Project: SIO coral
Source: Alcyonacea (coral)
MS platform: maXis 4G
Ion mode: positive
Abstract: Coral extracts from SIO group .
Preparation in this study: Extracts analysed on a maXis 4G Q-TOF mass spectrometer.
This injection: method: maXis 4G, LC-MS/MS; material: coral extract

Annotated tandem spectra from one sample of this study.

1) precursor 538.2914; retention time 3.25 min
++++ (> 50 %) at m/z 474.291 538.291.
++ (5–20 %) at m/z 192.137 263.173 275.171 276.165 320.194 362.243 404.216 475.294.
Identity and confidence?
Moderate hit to Carmaphycin A, CCCCCC(=O)NC(C(=O)NC(CCS(C)=O)C(=O)NC(CC(C)C)C(=O)C1(C)CO1)C(C)C; C25H45N3O6S as [M+Na]+. The formula is firmer than the structure.
Peaks:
- 538.291 C25H45N3NaO6S+ (precursor)
- 474.291 C24H41N3NaO5+ (loss of CH4OS)
- 320.194 C15H27N3NaO3+
- 275.171 C14H24N2NaO2+
- 192.137 C12H18NO+

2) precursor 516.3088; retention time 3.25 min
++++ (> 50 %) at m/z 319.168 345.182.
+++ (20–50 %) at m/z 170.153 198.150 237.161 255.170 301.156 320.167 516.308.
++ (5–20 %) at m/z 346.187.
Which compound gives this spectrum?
Likely formula C25H45N3O6S ([M+H]+, ion C25H46N3O6S+). Likely class: Carboxylic acids and derivatives.
Possible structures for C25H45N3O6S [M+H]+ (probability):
- Carmaphycin A, CCCCCC(=O)NC(C(=O)NC(CC[S+](C)[O-])C(=O)NC(CC(C)C)C(=O)C1(C)CO1)C(C)C, p=0.24
- not listed, p=0.76
Peaks:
- 516.308 C25H46N3O6S+ (precursor)
- 345.182 C16H29N2O4S+
- 319.168 C14H27N2O4S+
- 301.156 C14H25N2O3S+
- 255.170 C13H23N2O3+
- 170.153 C10H20NO+

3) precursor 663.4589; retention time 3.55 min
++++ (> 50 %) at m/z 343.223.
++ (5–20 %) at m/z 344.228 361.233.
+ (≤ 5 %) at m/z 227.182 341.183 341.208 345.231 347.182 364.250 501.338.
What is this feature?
Ion formula C40H64NaO6+; adduct and structure open.
Peaks:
- 361.233 C20H34NaO4+
- 343.223 C20H32NaO3+

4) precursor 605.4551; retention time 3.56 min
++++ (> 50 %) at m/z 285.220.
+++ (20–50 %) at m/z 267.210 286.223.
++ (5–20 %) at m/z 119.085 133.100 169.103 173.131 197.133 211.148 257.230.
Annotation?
Ion formula C40H61O4+; adduct and structure open.
Peaks:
- 285.220 C20H29O+
- 267.210 C20H27+
- 211.148 C16H19+
- 197.133 C15H17+
- 173.131 C13H17+
- 133.100 C10H13+
- 119.085 C9H11+

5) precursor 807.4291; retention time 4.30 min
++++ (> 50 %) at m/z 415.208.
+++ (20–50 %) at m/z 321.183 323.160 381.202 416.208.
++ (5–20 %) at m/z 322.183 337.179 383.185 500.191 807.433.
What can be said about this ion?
Ion formula C44H64NaO12+; adduct and structure open.
Peaks:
- 807.433 C44H64NaO12+ (precursor)
- 383.185 C23H27O5+
- 381.202 C22H30NaO4+
- 337.179 C22H25O3+
- 323.160 C19H24NaO3+

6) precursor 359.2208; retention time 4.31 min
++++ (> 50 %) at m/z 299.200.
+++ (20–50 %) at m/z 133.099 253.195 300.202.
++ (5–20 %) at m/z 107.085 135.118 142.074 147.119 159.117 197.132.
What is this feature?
Ion formula C22H31O4+; adduct and structure open.
Peaks:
- 299.200 C20H27O2+ (loss of C2H4O2)
- 253.195 C19H25+
- 197.132 C15H17+
- 159.117 C12H15+
- 107.085 C8H11+

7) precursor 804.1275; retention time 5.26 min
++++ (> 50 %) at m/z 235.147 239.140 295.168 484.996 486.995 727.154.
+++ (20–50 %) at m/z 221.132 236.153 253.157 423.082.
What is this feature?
Unassigned.

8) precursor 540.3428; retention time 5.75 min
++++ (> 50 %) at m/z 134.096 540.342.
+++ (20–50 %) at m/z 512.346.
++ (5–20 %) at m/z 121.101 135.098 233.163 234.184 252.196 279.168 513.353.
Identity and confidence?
Ion formula C31H46N3O5+; adduct and structure open. This ion alone may not settle the call.
Peaks:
- 540.342 C31H46N3O5+ (precursor)
- 512.346 C30H46N3O4+ (loss of CO)
- 279.168 C15H23N2O3+
- 252.196 C15H26NO2+
- 234.184 C15H24NO+
- 233.163 C14H21N2O+
- 134.096 C9H12N+
- 121.101 C9H13+

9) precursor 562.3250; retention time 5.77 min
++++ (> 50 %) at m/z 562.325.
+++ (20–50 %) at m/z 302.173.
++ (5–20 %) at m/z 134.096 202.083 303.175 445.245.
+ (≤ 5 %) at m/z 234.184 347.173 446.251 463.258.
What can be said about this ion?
Likely formula C31H45N3O5 ([M+Na]+, ion C31H45N3NaO5+). This ion alone may not settle the call.
Peaks:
- 562.325 C31H45N3NaO5+ (precursor)
- 463.258 C28H35N2O4+ (loss of C3H10NNaO)
- 234.184 C15H24NO+
- 202.083 C10H13NNaO2+
- 134.096 C9H12N+

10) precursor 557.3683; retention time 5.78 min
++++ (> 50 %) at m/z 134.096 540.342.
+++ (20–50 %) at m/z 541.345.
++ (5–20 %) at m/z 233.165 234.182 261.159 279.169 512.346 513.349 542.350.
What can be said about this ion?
Likely formula C31H45N3O5 ([M+NH4]+, ion C31H49N4O5+).
Peaks:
- 540.342 C31H46N3O5+ (loss of NH3)
- 512.346 C30H46N3O4+ (loss of CH3NO)
- 279.169 C15H23N2O3+
- 261.159 C15H21N2O2+
- 233.165 C14H21N2O+
- 134.096 C9H12N+

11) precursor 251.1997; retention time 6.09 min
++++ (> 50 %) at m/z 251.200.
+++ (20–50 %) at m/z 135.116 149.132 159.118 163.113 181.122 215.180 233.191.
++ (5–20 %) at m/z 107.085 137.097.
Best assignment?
Ion formula C16H27O2+; adduct and structure open.
Peaks:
- 251.200 C16H27O2+ (precursor)
- 215.180 C16H23+ (loss of 2 H2O)
- 181.122 C11H17O2+ (loss of C5H10)
- 149.132 C11H17+
- 135.116 C10H15+
- 107.085 C8H11+

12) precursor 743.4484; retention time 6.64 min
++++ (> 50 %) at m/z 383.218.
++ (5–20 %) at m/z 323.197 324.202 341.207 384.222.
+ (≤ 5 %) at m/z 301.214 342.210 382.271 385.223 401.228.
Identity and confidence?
Ion formula C44H64NaO8+; adduct and structure open.
Peaks:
- 341.207 C20H30NaO3+
- 323.197 C20H28NaO2+
